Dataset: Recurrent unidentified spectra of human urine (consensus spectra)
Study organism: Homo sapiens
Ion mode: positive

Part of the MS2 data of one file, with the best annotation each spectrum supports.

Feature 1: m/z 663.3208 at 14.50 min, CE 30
**Big peaks (over 40%)** 86.097 [C5H12N+]
**Mid-size peaks (10 to 40%)** 161.092 [C6H13N2O3+]	189.087 [C7H13N2O4+]	215.139 [C10H19N2O3+]	219.134 [C9H19N2O4+]	231.061 [C8H11N2O6+]	284.160 [C13H22N3O4+]	320.182 [C13H26N3O6+]	332.109 [C12H18N3O8+]	344.145 [C14H22N3O7+]
Which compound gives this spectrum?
Ion C27H47N6O13+, likely [M+H]+ of C27H46N6O13; structure open.

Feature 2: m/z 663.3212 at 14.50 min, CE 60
**Big peaks (over 40%)** 86.097 [C5H12N+]
**Mid-size peaks (10 to 40%)** 74.060 [C3H8NO+]	88.039 [C3H6NO2+]	185.056 [C7H9N2O4+]
**Small peaks (up to 10%)** 56.049 [C3H6N+]	69.070 [C5H9+]	70.029 [C3H4NO+]	116.071 [C5H10NO2+]	130.050 [C5H8NO3+]	132.102 [C6H14NO2+]
Annotation?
Ion formula C27H47N6O13+; adduct and structure open.

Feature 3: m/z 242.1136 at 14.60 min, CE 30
**Big peaks (over 40%)** 224.103 [C10H14N3O3+ (H2O lost)]	242.113 [C10H16N3O4+ (precursor)]
**Mid-size peaks (10 to 40%)** 114.066 [C4H8N3O+]	168.057
**Small peaks (up to 10%)** 83.049 [C5H7O+]	152.082 [C7H10N3O+ (C3H6O3 lost)]	164.082 [C8H10N3O+ (C2H6O3 lost)]	170.055	178.225	196.108 [C9H14N3O2+ (CH2O2 lost)]
Annotation?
Ion formula C10H16N3O4+; adduct and structure open.

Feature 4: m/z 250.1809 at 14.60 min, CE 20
**Big peaks (over 40%)** 58.065 [C3H8N+]
**Mid-size peaks (10 to 40%)** 163.095	226.926	250.181 [C15H24NO2+ (precursor)]
**Small peaks (up to 10%)** 162.991	205.017	206.019	209.012	227.022	227.077
Which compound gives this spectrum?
Ion formula C15H24NO2+; adduct and structure open.
Chance of each structure for C15H23NO2 [M+H]+: N,O-Desmethyltramadol, CN(C)CC1CCCCC1(O)c1cccc(O)c1 (36%); COc1cccc(C2(O)CCCC2CN(C)C)c1 (5%); not listed (59%)

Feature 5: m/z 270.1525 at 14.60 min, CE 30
**Big peaks (over 40%)** 196.079 [C10H14NOS+ (C4H10O lost)]
**Small peaks (up to 10%)** 57.070	114.066	131.049	132.057	149.084	179.053
Best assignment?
Ion C14H24NO2S+, likely [M+H]+ of C14H23NO2S; structure open.

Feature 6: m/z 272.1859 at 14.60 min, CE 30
**Big peaks (over 40%)** 85.029 [C4H5O2+]
**Mid-size peaks (10 to 40%)** 84.081 [C5H10N+]	85.084	189.043	192.911	213.113 [C11H17O4+ (C3H9N lost)]
**Small peaks (up to 10%)** 117.018 [C4H5O4+]	174.969	194.096	272.185 [C14H26NO4+ (precursor)]
Identity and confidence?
Lipid: CAR 7:1 (C14H25NO4, [M+H]+).

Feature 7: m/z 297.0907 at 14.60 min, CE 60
**Big peaks (over 40%)** 56.050 [C3H6N+]	84.045 [C4H6NO+]	135.068 [C8H9NO+•]
**Mid-size peaks (10 to 40%)** 86.006 [C3H4NS+]	88.039 [C3H6NO2+]	106.065 [C7H8N+]	132.012 [C4H6NO2S+]	134.060 [C8H8NO+]	138.037 [C7H8NS+]	153.024 [C7H7NOS+•]
What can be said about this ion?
Ion formula C13H17N2O4S+; adduct and structure open.

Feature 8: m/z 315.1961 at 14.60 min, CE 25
**Big peaks (over 40%)** 187.112 [C13H15O+]	315.196 [C20H27O3+ (precursor)]
**Mid-size peaks (10 to 40%)** 223.904	232.928	233.888	250.902	251.899	269.191 [C19H25O+ (CH2O2 lost)]	269.910
**Small peaks (up to 10%)** 199.112 [C14H15O+]
What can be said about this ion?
Ion C20H27O3+, likely [M+H]+ of C20H26O3; structure open. Likely class: Prenol lipids.
Chance of each structure for C20H26O3 [M+H]+: CC(C)c1ccc2c(c1)C(=O)CC1C(C)(C(=O)O)CCCC21C (34%); CC(C)c1ccc2c(c1)C(=O)CC1C(C)(OC=O)CCCC21C (4%); not listed (62%)

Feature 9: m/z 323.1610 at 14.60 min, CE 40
**Big peaks (over 40%)** 164.071 [C9H10NO2+]
**Mid-size peaks (10 to 40%)** 124.076 [C7H10NO+]	136.076 [C8H10NO+]
**Small peaks (up to 10%)** 81.070	85.029 [C4H5O2+]	123.081	163.029	182.081	189.044	207.055
Identity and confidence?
Ion formula C16H23N2O5+; adduct and structure open.

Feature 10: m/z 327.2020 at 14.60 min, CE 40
**Big peaks (over 40%)** 89.060 [C4H9O2+ from *CCOCCO]
**Mid-size peaks (10 to 40%)** 137.060 [C8H9O2+]
**Small peaks (up to 10%)** 87.044 [C4H7O2+]	98.984	131.049	133.065 [C9H9O+]	133.086 [C6H13O3+ from *CCOCCOCCO]	163.076	176.058	223.006
Annotation?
Best structure, with high confidence: heptaethylene glycol, OCCOCCOCCOCCOCCOCCOCCO (C14H30O8, [M+H]+). Likely class: Organooxygen compounds.
Chance of each structure for C14H30O8 [M+H]+: heptaethylene glycol, OCCOCCOCCOCCOCCOCCOCCO (93%); not listed (7%)

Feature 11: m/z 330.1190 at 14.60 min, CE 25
**Big peaks (over 40%)** 154.087 [C8H12NO2+]
**Small peaks (up to 10%)** 246.045	282.066	308.046	312.145
Identity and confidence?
Ion formula C14H20NO8+; adduct and structure open.

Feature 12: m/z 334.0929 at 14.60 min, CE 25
**Big peaks (over 40%)** 130.066 [C9H8N+]
**Small peaks (up to 10%)** 141.019	170.060 [C11H8NO+]	172.076 [C11H10NO+]	176.072 [C10H10NO2+]	200.071	241.074	269.872	270.077	288.087
Identity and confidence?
Ion formula C16H16NO7+; adduct and structure open.

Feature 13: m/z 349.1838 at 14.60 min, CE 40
**Big peaks (over 40%)** 349.184 [C14H30NaO8+ (precursor)]
**Small peaks (up to 10%)** 60.014	66.097	117.070 [C9H9+]	131.086 [C10H11+]	145.101 [C11H13+]	159.117 [C12H15+]	217.033	267.784	287.059
Annotation?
Best structure, with high confidence: heptaethylene glycol, OCCOCCOCCOCCOCCOCCOCCO (C14H30O8, [M+Na]+). Another ion of the same compound would help confirm this.

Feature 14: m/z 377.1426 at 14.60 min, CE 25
**Big peaks (over 40%)** 377.143 [C14H26NaO10+ (precursor)]
**Mid-size peaks (10 to 40%)** 319.137 [C12H24NaO8+ (C2H2O2 lost)]
**Small peaks (up to 10%)** 279.055	308.045
What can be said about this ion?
Ion formula C14H26NaO10+; adduct and structure open.

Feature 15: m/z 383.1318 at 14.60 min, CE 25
**Big peaks (over 40%)** 207.099 [C10H16NaO3+]
**Mid-size peaks (10 to 40%)** 207.065 [C11H11O4+]
**Small peaks (up to 10%)** 189.089	199.022	268.126	323.080	341.091	342.053	383.133 [C16H24NaO9+ (precursor)]
Which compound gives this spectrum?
Ion C16H24NaO9+, likely [M+Na]+ of C16H24O9; structure open.
Chance of each structure for C16H24O9 [M+Na]+: CC(=CC1C(C(=O)OC2OC(C(=O)O)C(O)C(O)C2O)C1(C)C)CO (12%); not listed (88%)

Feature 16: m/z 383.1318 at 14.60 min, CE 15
**Big peaks (over 40%)** 207.099 [C10H16NaO3+]	383.132 [C16H24NaO9+ (precursor)]
**Small peaks (up to 10%)** 199.021	207.065	207.139
Best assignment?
Ion C16H24NaO9+, likely [M+Na]+ of C16H24O9; structure open.
Chance of each structure for C16H24O9 [M+Na]+: CC(=CC1C(C(=O)OC2OC(C(=O)O)C(O)C(O)C2O)C1(C)C)CO (12%); not listed (88%)

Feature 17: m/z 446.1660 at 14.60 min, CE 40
**Big peaks (over 40%)** 161.096 [C11H13O+]	207.102 [C12H15O3+]
**Mid-size peaks (10 to 40%)** 141.018 [C6H5O4+]	189.091 [C12H13O2+]
**Small peaks (up to 10%)** 85.028 [C4H5O2+]	119.085 [C9H11+]	178.227	179.070 [C10H11O3+]	270.076	270.113 [C16H16NO3+]
What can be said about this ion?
Ion C19H28NO11+, likely [M+NH4]+ of C19H24O11; structure open.

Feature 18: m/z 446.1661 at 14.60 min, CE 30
**Big peaks (over 40%)** 161.096 [C11H13O+]	207.102 [C12H15O3+]
**Mid-size peaks (10 to 40%)** 141.018 [C6H5O4+]
**Small peaks (up to 10%)** 85.028 [C4H5O2+]	159.029	179.070	189.091 [C12H13O2+]	225.112	270.112	270.134 [C13H20NO5+]
Best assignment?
Ion C19H28NO11+, likely [M+NH4]+ of C19H24O11; structure open.

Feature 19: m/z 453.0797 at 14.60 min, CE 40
**Big peaks (over 40%)** 277.047 [C15H10NaO4+]
**Small peaks (up to 10%)** 105.053	120.985	137.059	233.893	266.806	268.318	277.107	277.141	277.178
Annotation?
Ion C21H18NaO10+, likely [M+Na]+ of C21H18O10; structure open.
Chance of each structure for C21H18O10 [M+Na]+: O=C(O)C1OC(Oc2cc(O)c3c(=O)cc(-c4ccccc4)oc3c2)C(O)C(O)C1O (7%); daidzein-7-o-glucuronide, O=C(O)C1OC(Oc2ccc3c(=O)c(-c4ccc(O)cc4)coc3c2)C(O)C(O)C1O (4%); not listed (89%)

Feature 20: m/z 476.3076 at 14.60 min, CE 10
**Big peaks (over 40%)** 459.281 [C20H43O11+ (NH3 lost)]	476.307 [C20H46NO11+ (precursor)]
**Small peaks (up to 10%)** 133.086 [C6H13O3+ from *CCOCCOCCO]	177.113 [C8H17O4+ from *CCOCCOCCOCCO]	178.228	218.121	239.149	308.828	313.809	409.428
What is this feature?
Best structure, with high confidence: decaethylene glycol, OCCOCCOCCOCCOCCOCCOCCOCCOCCOCCO (C20H42O11, [M+NH4]+).
Chance of each structure for C20H42O11 [M+NH4]+: decaethylene glycol, OCCOCCOCCOCCOCCOCCOCCOCCOCCOCCO (91%); not listed (9%)

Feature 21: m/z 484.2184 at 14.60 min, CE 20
**Big peaks (over 40%)** 308.186 [C17H26NO4+]
**Small peaks (up to 10%)** 102.092	136.895	241.212	470.449
Identity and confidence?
Ion formula C23H34NO10+; adduct and structure open.

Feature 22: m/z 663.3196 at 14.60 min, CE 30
**Big peaks (over 40%)** 86.097 [C5H12N+]	231.061 [C8H11N2O6+]
**Mid-size peaks (10 to 40%)** 161.092 [C6H13N2O3+]	189.087 [C7H13N2O4+]	215.139 [C10H19N2O3+]	284.160 [C13H22N3O4+]	316.149 [C11H20N6O5+•]	320.181 [C13H26N3O6+]	332.109 [C12H18N3O8+]	344.145 [C14H22N3O7+]
What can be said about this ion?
Ion C27H47N6O13+, likely [M+H]+ of C27H46N6O13; structure open.

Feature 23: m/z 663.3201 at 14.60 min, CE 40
**Big peaks (over 40%)** 86.097 [C5H12N+]
**Mid-size peaks (10 to 40%)** 158.045 [C6H8NO4+]	178.226	185.055 [C7H9N2O4+]	189.087 [C7H13N2O4+]	201.123 [C9H17N2O3+]	219.133 [C9H19N2O4+]	231.061 [C8H11N2O6+]
**Small peaks (up to 10%)** 130.050 [C5H8NO3+]	161.092 [C6H13N2O3+]
Identity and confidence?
Ion C27H47N6O13+, likely [M+H]+ of C27H46N6O13; structure open.

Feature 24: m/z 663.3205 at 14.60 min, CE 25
**Big peaks (over 40%)** 86.096 [C5H12N+]	189.087 [C7H13N2O4+]	320.182 [C13H26N3O6+]	445.193
**Mid-size peaks (10 to 40%)** 215.139 [C10H19N2O3+]	219.134 [C9H19N2O4+]	231.061 [C8H11N2O6+]	316.150 [C13H22N3O6+]	344.145 [C14H22N3O7+]	417.199 [C17H29N4O8+]
Best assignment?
Ion C27H47N6O13+, likely [M+H]+ of C27H46N6O13; structure open.

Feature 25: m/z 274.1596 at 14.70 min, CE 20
**Big peaks (over 40%)** 196.112 [C14H14N+ (C6H6 lost)]	274.159 [C20H20N+ (precursor)]
**Mid-size peaks (10 to 40%)** 105.070 [C8H9+]	131.049	223.904	232.928	251.899
**Small peaks (up to 10%)** 233.070	241.915	250.901
Best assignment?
Ion C20H20N+, likely [M+H]+ of C20H19N; structure open.
Chance of each structure for C20H19N [M+H]+: N-phenyl-2-(1-phenylethyl)aniline, CC(c1ccccc1)c1ccccc1Nc1ccccc1 (40%); CC(c1ccccc1)c1cccc(-c2ccccc2)c1N (in silico) (7%); not listed (53%)

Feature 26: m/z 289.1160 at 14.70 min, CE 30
**Big peaks (over 40%)** 201.100 [C10H14N2NaO+ (C3H4O3 lost)]	289.115 [C13H18N2NaO4+ (precursor)]
**Mid-size peaks (10 to 40%)** 202.084 [C10H13NNaO2+ (C3H5NO2 lost)]	247.105 [C11H16N2NaO3+ (C2H2O lost)]
**Small peaks (up to 10%)** 193.999	204.872	225.006	237.908	246.880	261.091
What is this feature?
Ion C13H18N2NaO4+, likely [M+Na]+ of C13H18N2O4; structure open. Likely class: Carboxylic acids and derivatives.

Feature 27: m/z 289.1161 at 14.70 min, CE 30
**Big peaks (over 40%)** 201.100 [C10H14N2NaO+ (C3H4O3 lost)]	289.116 [C13H18N2NaO4+ (precursor)]
**Mid-size peaks (10 to 40%)** 202.084 [C10H13NNaO2+ (C3H5NO2 lost)]	247.105 [C11H16N2NaO3+ (C2H2O lost)]
**Small peaks (up to 10%)** 178.225	193.998	194.013	246.880	248.023	261.091
Best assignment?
Ion C13H18N2NaO4+, likely [M+Na]+ of C13H18N2O4; structure open.

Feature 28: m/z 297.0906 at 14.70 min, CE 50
**Big peaks (over 40%)** 56.050 [C3H6N+]	84.045 [C4H6NO+]	132.012 [C4H6NO2S+]	135.068 [C8H9NO+•]	168.048 [C8H10NOS+]
**Mid-size peaks (10 to 40%)** 88.039 [C3H6NO2+]	130.050 [C5H8NO3+]	134.060 [C8H8NO+]	153.024 [C7H7NOS+•]	166.032 [C8H8NOS+]
What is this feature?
Ion formula C13H17N2O4S+; adduct and structure open. Likely class: Carboxylic acids and derivatives.

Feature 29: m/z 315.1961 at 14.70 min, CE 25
**Big peaks (over 40%)** 187.112 [C13H15O+]	315.196 [C20H27O3+ (precursor)]
**Mid-size peaks (10 to 40%)** 232.929	251.899	269.190 [C19H25O+ (CH2O2 lost)]
**Small peaks (up to 10%)** 199.112 [C14H15O+]	214.918	227.144 [C16H19O+ (C4H8O2 lost)]	233.889	269.910
What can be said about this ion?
Ion C20H27O3+, likely [M+H]+ of C20H26O3; structure open. Likely class: Prenol lipids.
Chance of each structure for C20H26O3 [M+H]+: CC(C)c1ccc2c(c1)C(=O)CC1C(C)(C(=O)O)CCCC21C (35%); CC(C)c1ccc2c(c1)C(=O)CC1C(C)(OC=O)CCCC21C (4%); not listed (61%)

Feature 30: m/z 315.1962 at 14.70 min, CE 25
**Big peaks (over 40%)** 187.112 [C13H15O+]	315.196 [C20H27O3+ (precursor)]
**Mid-size peaks (10 to 40%)** 251.900	269.191 [C19H25O+ (CH2O2 lost)]	269.910
**Small peaks (up to 10%)** 199.112 [C14H15O+]	232.929	233.888	241.915	250.902
Which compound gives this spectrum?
Ion C20H27O3+, likely [M+H]+ of C20H26O3; structure open.
Chance of each structure for C20H26O3 [M+H]+: CC(C)c1ccc2c(c1)C(=O)CC1C(C)(C(=O)O)CCCC21C (34%); CC(C)c1ccc2c(c1)C(=O)CC1C(C)(OC=O)CCCC21C (4%); not listed (62%)
